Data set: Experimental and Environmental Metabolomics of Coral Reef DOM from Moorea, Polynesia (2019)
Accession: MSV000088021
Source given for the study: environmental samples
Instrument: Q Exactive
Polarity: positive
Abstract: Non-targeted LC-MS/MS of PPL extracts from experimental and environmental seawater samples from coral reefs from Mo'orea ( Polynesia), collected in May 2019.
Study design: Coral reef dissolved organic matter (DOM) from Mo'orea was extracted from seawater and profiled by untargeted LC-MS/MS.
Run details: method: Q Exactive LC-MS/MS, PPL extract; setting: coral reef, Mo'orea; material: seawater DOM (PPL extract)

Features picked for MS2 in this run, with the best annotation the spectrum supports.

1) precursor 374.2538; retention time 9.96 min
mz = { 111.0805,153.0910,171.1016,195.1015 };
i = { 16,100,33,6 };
assignment = ["C7H11O+","C9H13O2+","C9H15O3+","C11H15O3+ (C8H21NO3 lost)"]
Interpretation: C19H36NO6+; most likely C19H32O6 as [M+NH4]+. No structure assigned. Estimated probability 0.92.

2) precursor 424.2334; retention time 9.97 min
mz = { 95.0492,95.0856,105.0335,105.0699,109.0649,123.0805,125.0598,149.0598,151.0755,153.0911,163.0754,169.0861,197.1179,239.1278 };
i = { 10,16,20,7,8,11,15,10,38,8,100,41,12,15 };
assignment = ["C6H7O+","C7H11+","C7H5O+","C8H9+","C7H9O+","","C7H9O2+","C9H9O2+","C9H11O2+","C9H13O2+","C10H11O2+","C9H13O3+","C11H17O3+","C13H19O4+ (C9H15NO3 lost)"]
Interpretation: C22H34NO7+; most likely C22H30O7 as [M+NH4]+. No structure assigned. Estimated probability 0.98.

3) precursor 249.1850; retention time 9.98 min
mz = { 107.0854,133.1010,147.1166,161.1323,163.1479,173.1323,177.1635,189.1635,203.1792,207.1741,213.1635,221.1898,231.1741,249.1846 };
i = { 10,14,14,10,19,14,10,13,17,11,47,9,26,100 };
assignment = ["C8H11+ (C8H14O2 lost)","","C11H15+ (C5H10O2 lost)","C12H17+ (C4H8O2 lost)","C12H19+ (C4H6O2 lost)","C13H17+ (C3H8O2 lost)","C13H21+ (C3H4O2 lost)","C14H21+ (C2H4O2 lost)","C15H23+ (CH2O2 lost)","C14H23O+ (C2H2O lost)","C16H21+ (2 H2O lost)","C15H25O+ (CO lost)","C16H23O+ (H2O lost)","precursor"]
Interpretation: Ion formula C16H25O2+; adduct and structure open. Estimated probability 1.00.

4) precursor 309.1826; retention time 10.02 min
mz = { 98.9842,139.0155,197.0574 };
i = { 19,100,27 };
assignment = ["","","C11H10NaO2+ (C8H16 lost)"]
Interpretation: Ion formula C19H26NaO2+; adduct and structure open. Another ion of the same compound would help confirm this. Estimated probability 0.93.

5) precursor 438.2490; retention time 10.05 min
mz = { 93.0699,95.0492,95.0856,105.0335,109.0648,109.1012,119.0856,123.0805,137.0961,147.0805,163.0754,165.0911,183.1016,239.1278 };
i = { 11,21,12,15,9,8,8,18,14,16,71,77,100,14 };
assignment = ["C7H9+","C6H7O+","C7H11+","C7H5O+","C7H9O+","C8H13+","C9H11+","","C9H13O+","C10H11O+","C10H11O2+","C10H13O2+","C10H15O3+","C13H19O4+ (C10H17NO3 lost)"]
Interpretation: C23H36NO7+; most likely C23H32O7 as [M+NH4]+. No structure assigned. Estimated probability 0.94.

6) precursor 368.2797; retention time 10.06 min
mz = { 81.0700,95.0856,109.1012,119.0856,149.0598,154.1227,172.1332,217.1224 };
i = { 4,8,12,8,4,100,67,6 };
assignment = ["C6H9+","C7H11+","C8H13+","C9H11+","C9H9O2+","C9H16NO+","C9H18NO2+ (C12H20O2 lost)",""]
Interpretation: Ion formula C21H38NO4+; adduct and structure open. Estimated probability 0.99.

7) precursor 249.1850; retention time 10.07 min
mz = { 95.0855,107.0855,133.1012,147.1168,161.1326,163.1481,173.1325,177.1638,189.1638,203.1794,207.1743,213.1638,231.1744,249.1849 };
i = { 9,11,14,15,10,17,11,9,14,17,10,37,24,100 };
assignment = ["C7H11+ (C9H14O2 lost)","C8H11+ (C8H14O2 lost)","","C11H15+ (C5H10O2 lost)","C12H17+ (C4H8O2 lost)","C12H19+ (C4H6O2 lost)","C13H17+ (C3H8O2 lost)","C13H21+ (C3H4O2 lost)","C14H21+ (C2H4O2 lost)","C15H23+ (CH2O2 lost)","C14H23O+ (C2H2O lost)","C16H21+ (2 H2O lost)","C16H23O+ (H2O lost)","precursor"]
Interpretation: Ion formula C16H25O2+; adduct and structure open. Estimated probability 1.00.

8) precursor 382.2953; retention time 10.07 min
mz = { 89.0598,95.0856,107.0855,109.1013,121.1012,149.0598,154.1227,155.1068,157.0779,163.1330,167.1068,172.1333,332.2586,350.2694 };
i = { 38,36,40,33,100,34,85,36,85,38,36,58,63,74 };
assignment = ["","C7H11+","C8H11+","C8H13+","","C9H9O2+","C9H16NO+","C9H15O2+","","C8H19O3+","C10H15O2+","C9H18NO2+","C21H34NO2+ (CH6O2 lost)","C21H36NO3+ (CH4O lost)"]
Interpretation: Ion formula C22H40NO4+; adduct and structure open. Estimated probability 0.97.

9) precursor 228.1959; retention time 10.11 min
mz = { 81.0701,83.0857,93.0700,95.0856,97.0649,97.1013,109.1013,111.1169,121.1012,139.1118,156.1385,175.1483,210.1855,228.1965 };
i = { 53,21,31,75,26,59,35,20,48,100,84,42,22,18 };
assignment = ["C6H9+ (C7H17NO2 lost)","C6H11+ (C7H15NO2 lost)","C7H9+ (C6H17NO2 lost)","C7H11+ (C6H15NO2 lost)","C6H9O+ (C7H17NO lost)","C7H13+ (C6H13NO2 lost)","C8H13+ (C5H13NO2 lost)","C8H15+ (C5H11NO2 lost)","","C9H15O+ (C4H11NO lost)","C9H18NO+ (C4H8O lost)","C13H19+ (2 H2O + NH3 lost)","C13H24NO+ (H2O lost)","precursor"]
Interpretation: Ion formula C13H26NO2+; adduct and structure open. Estimated probability 1.00.

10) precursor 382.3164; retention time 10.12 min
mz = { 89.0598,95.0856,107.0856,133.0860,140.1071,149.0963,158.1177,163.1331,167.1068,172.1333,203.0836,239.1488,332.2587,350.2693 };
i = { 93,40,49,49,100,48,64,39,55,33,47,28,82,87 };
assignment = ["C4H9O2+","C7H11+","C8H11+","","","C10H13O+","C8H16NO2+","C8H19O3+","C10H15O2+","C9H18NO2+","","C10H23O6+ (C9H21N lost)","",""]
Interpretation: Ion formula C19H44NO6+; adduct and structure open. Likely class: Organooxygen compounds. Estimated probability 1.00.

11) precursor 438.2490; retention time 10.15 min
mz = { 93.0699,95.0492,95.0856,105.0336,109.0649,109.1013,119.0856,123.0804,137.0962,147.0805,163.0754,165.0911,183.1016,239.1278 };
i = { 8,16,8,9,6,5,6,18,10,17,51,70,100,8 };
assignment = ["C7H9+","C6H7O+","C7H11+","C7H5O+","C7H9O+","C8H13+","C9H11+","","C9H13O+","C10H11O+","C10H11O2+","C10H13O2+","C10H15O3+","C13H19O4+ (C10H17NO3 lost)"]
Interpretation: C23H36NO7+; most likely C23H32O7 as [M+NH4]+. No structure assigned. Estimated probability 0.95.

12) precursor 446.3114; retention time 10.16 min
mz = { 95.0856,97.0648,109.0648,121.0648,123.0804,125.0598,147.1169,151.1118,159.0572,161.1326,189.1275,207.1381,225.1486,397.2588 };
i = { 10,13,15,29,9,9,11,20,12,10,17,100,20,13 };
assignment = ["C7H11+","C6H9O+","C7H9O+","C8H9O+","","C7H9O2+","C11H15+","C10H15O+","","C12H17+","C13H17O+","C13H19O2+","C13H21O3+","C22H37O6+ (CH7NO lost)"]
Interpretation: C23H44NO7+; most likely C23H40O7 as [M+NH4]+. No structure assigned. Estimated probability 0.97.

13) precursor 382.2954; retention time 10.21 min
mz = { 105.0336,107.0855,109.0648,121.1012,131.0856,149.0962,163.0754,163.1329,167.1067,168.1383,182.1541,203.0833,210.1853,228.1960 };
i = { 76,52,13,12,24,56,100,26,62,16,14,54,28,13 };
assignment = ["C7H5O+","C8H11+","C7H9O+","","C10H11+","C10H13O+","C10H11O2+","C8H19O3+","C10H15O2+","C10H18NO+","C11H20NO+","","C13H24NO+ (C9H16O3 lost)","C13H26NO2+ (C9H14O2 lost)"]
Interpretation: Tentative composition C22H40NO4+. Estimated probability 0.77.

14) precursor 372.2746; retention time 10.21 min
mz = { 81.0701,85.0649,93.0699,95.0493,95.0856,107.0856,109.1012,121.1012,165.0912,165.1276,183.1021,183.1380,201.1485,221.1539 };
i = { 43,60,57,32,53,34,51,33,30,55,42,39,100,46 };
assignment = ["C6H9+","C5H9O+","C7H9+","C6H7O+","C7H11+","C8H11+","C8H13+","","C10H13O2+","C11H17O+","C10H15O3+ (C10H23NO2 lost)","C11H19O2+ (C9H19NO3 lost)","C11H21O3+ (C9H17NO2 lost)",""]
Interpretation: Ion formula C20H38NO5+; adduct and structure open. Estimated probability 0.96.

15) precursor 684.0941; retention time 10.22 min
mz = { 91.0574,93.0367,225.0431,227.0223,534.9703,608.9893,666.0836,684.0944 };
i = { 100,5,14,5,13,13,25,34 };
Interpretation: Unassigned.

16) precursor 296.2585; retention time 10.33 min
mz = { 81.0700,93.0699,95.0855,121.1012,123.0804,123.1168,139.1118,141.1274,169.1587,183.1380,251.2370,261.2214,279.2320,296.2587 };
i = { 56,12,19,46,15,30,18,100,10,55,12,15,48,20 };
assignment = ["C6H9+","C7H9+","C7H11+","","","C9H15+ (C9H19NO2 lost)","C9H15O+ (C9H19NO lost)","C9H17O+ (C9H17NO lost)","C11H21O+ (C7H13NO lost)","C11H19O2+ (C7H15N lost)","C17H31O+ (CH3NO lost)","C18H29O+ (H2O + NH3 lost)","C18H31O2+ (NH3 lost)","precursor"]
Interpretation: Ion formula C18H34NO2+; adduct and structure open. Estimated probability 1.00.

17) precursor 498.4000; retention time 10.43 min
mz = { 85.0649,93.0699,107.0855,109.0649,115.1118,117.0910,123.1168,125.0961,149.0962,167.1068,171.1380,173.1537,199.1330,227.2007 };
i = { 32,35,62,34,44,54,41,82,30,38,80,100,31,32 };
assignment = ["C5H9O+","C7H9+","C8H11+","C7H9O+","C7H15O+","C6H13O2+","C9H15+","C8H13O+","C10H13O+","C10H15O2+","C10H19O2+","C10H21O2+","C11H19O3+","C14H27O2+"]
Interpretation: C25H56NO8+; most likely C25H52O8 as [M+NH4]+. No structure assigned. Estimated probability 0.96.
Possible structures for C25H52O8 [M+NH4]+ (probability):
0.18 CCCCOCC(C)OCC(C)OCC(C)OCC(C)OCC(C)OCC(C)OCC(C)O
0.05 CCCCOC(C)COC(C)COC(C)COC(C)COC(C)COC(C)COC(C)CO
0.77 not listed

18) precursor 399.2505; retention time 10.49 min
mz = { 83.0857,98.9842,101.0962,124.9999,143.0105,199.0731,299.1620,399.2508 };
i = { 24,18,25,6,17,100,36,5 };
assignment = ["C6H11+","H4O4P+","C6H13O+ (*CCOCCCC)","C2H6O4P+","C2H8O5P+","C6H16O5P+","C12H28O6P+ (*OP(=O)(OCCOCCCC)OCCOCCCC)","precursor"]
Interpretation: [M+H]+, C18H39O7P, CCCCOCCOP(=O)(OCCOCCCC)OCCOCCCC, Tri(butoxyethyl)phosphate [level 2]. Compound class: Organic phosphoric acids and derivatives.

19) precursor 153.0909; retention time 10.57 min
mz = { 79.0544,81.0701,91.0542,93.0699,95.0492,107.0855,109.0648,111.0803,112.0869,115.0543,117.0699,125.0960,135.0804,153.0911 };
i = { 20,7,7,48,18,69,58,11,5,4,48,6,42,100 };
assignment = ["C6H7+ (C3H6O2 lost)","C6H9+ (C3H4O2 lost)","C7H7+ (C2H6O2 lost)","C7H9+ (C2H4O2 lost)","C6H7O+ (C3H6O lost)","C8H11+ (CH2O2 lost)","C7H9O+ (C2H4O lost)","C7H11O+ (C2H2O lost)","","","C9H9+ (2 H2O lost)","C8H13O+ (CO lost)","C9H11O+ (H2O lost)","precursor"]
Interpretation: Ion formula C9H13O2+; adduct and structure open. Estimated probability 1.00.

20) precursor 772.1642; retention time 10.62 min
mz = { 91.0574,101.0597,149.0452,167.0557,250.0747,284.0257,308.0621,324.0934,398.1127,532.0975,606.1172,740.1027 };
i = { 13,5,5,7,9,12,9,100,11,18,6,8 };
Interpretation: Not annotated.

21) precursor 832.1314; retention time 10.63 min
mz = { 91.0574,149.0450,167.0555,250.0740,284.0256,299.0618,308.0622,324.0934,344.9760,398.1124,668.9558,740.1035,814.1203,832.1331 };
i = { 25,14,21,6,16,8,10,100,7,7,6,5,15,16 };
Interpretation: No annotation.

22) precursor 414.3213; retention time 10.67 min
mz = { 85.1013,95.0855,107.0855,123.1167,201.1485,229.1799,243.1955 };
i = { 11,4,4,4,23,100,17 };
assignment = ["C6H13+","C7H11+","C8H11+","C9H15+","C11H21O3+","C13H25O3+ (C10H19NO2 lost)","C14H27O3+ (C9H17NO2 lost)"]
Interpretation: Tentative composition C23H44NO5+. Estimated probability 0.85.

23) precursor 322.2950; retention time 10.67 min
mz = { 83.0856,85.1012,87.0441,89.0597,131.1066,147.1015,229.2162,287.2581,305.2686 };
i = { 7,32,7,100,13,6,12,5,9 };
assignment = ["C6H11+","C6H13+","C4H7O2+","","C7H15O2+ (C10H25NO2 lost)","C7H15O3+ (C10H25NO lost)","C14H29O2+ (C3H11NO2 lost)","C17H35O3+ (H2O + NH3 lost)","C17H37O4+ (NH3 lost)"]
Interpretation: C17H40NO4+; most likely C17H36O4 as [M+NH4]+. No structure assigned. Likely class: Organooxygen compounds. Estimated probability 0.99.
Possible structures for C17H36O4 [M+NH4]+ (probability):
0.16 CCCCCCCCCCOCCOCCOCC(C)O (in silico)
0.84 not listed

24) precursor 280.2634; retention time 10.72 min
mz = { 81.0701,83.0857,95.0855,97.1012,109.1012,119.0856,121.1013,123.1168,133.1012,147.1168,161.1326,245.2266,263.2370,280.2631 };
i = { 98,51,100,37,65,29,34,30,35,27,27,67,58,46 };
assignment = ["C6H9+ (C12H25NO lost)","C6H11+ (C12H23NO lost)","C7H11+ (C11H23NO lost)","C7H13+ (C11H21NO lost)","C8H13+ (C10H21NO lost)","C9H11+ (C9H23NO lost)","","C9H15+ (C9H19NO lost)","","C11H15+ (C7H19NO lost)","","C18H29+ (H2O + NH3 lost)","C18H31O+ (NH3 lost)","precursor"]
Interpretation: Ion formula C18H34NO+; adduct and structure open. Likely class: Fatty Acyls. Estimated probability 0.99.

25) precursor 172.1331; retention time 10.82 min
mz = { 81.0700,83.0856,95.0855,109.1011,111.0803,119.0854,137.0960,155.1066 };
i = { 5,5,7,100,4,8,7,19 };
assignment = ["C6H9+ (C3H9NO2 lost)","C6H11+ (C3H7NO2 lost)","C7H11+ (C2H7NO2 lost)","C8H13+ (CH5NO2 lost)","C7H11O+ (C2H7NO lost)","C9H11+ (2 H2O + NH3 lost)","C9H13O+ (H2O + NH3 lost)","C9H15O2+ (NH3 lost)"]
Interpretation: Ion formula C9H18NO2+; adduct and structure open. Estimated probability 1.00.

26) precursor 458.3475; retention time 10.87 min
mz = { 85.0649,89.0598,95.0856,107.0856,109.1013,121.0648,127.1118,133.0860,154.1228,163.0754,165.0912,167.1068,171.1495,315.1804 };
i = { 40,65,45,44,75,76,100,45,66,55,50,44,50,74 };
assignment = ["C5H9O+","","C7H11+","C8H11+","C8H13+","C8H9O+","C8H15O+","","C9H16NO+","C10H11O2+","C10H13O2+","C10H15O2+","","C16H27O6+ (C9H21N lost)"]
Interpretation: Ion formula C25H48NO6+; adduct and structure open. Estimated probability 1.00.

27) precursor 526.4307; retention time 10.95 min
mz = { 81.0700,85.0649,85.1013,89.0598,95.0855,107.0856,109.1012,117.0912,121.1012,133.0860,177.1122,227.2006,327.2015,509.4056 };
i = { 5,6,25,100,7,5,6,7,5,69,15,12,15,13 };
assignment = ["C6H9+","C5H9O+","C6H13+","","C7H11+","C8H11+","C8H13+","C6H13O2+","","","","C14H27O2+","C14H31O8+ (C13H29N lost)","C27H57O8+ (NH3 lost)"]
Interpretation: C27H60NO8+; most likely C27H56O8 as [M+NH4]+. No structure assigned. Likely class: Organooxygen compounds. Estimated probability 0.91.
Possible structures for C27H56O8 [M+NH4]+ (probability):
0.19 CCCCCCCCCCCCCOCCOCCOCCOCCOCCOCCOCCO
0.10 CCCCCCCCCCCC(C)OCCOCCOCCOCCOCCOCCOCCO (in silico)
0.71 not listed

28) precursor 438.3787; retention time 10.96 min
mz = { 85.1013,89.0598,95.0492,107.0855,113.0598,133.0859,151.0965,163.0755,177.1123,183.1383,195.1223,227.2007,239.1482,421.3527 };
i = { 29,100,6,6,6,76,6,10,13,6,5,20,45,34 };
assignment = ["C6H13+","","C6H7O+","C8H11+","C6H9O2+","","C6H15O4+","","","C11H19O2+","C8H19O5+","C14H27O2+","C10H23O6+ (C13H29N lost)","C23H49O6+ (NH3 lost)"]
Interpretation: C23H52NO6+; most likely C23H48O6 as [M+NH4]+. No structure assigned. Likely class: Organooxygen compounds. Estimated probability 0.95.
Possible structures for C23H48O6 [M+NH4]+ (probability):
0.30 2-[2-[2-[2-(2-tridecoxyethoxy)ethoxy]ethoxy]ethoxy]ethanol, CCCCCCCCCCCCCOCCOCCOCCOCCOCCO
0.70 not listed

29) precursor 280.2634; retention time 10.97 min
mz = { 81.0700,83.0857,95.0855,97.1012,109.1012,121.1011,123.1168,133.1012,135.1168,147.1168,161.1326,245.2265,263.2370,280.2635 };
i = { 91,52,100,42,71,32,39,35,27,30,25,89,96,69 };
assignment = ["C6H9+ (C12H25NO lost)","C6H11+ (C12H23NO lost)","C7H11+ (C11H23NO lost)","C7H13+ (C11H21NO lost)","C8H13+ (C10H21NO lost)","","C9H15+ (C9H19NO lost)","","C10H15+ (C8H19NO lost)","C11H15+ (C7H19NO lost)","","C18H29+ (H2O + NH3 lost)","C18H31O+ (NH3 lost)","precursor"]
Interpretation: Ion formula C18H34NO+; adduct and structure open. Estimated probability 0.99.

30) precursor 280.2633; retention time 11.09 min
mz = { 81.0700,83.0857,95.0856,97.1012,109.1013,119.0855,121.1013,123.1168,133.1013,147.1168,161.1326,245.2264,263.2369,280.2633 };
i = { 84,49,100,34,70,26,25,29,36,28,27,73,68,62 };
assignment = ["C6H9+ (C12H25NO lost)","C6H11+ (C12H23NO lost)","C7H11+ (C11H23NO lost)","C7H13+ (C11H21NO lost)","C8H13+ (C10H21NO lost)","C9H11+ (C9H23NO lost)","","C9H15+ (C9H19NO lost)","","C11H15+ (C7H19NO lost)","","C18H29+ (H2O + NH3 lost)","C18H31O+ (NH3 lost)","precursor"]
Interpretation: Ion formula C18H34NO+; adduct and structure open. Likely class: Fatty Acyls. Estimated probability 0.99.
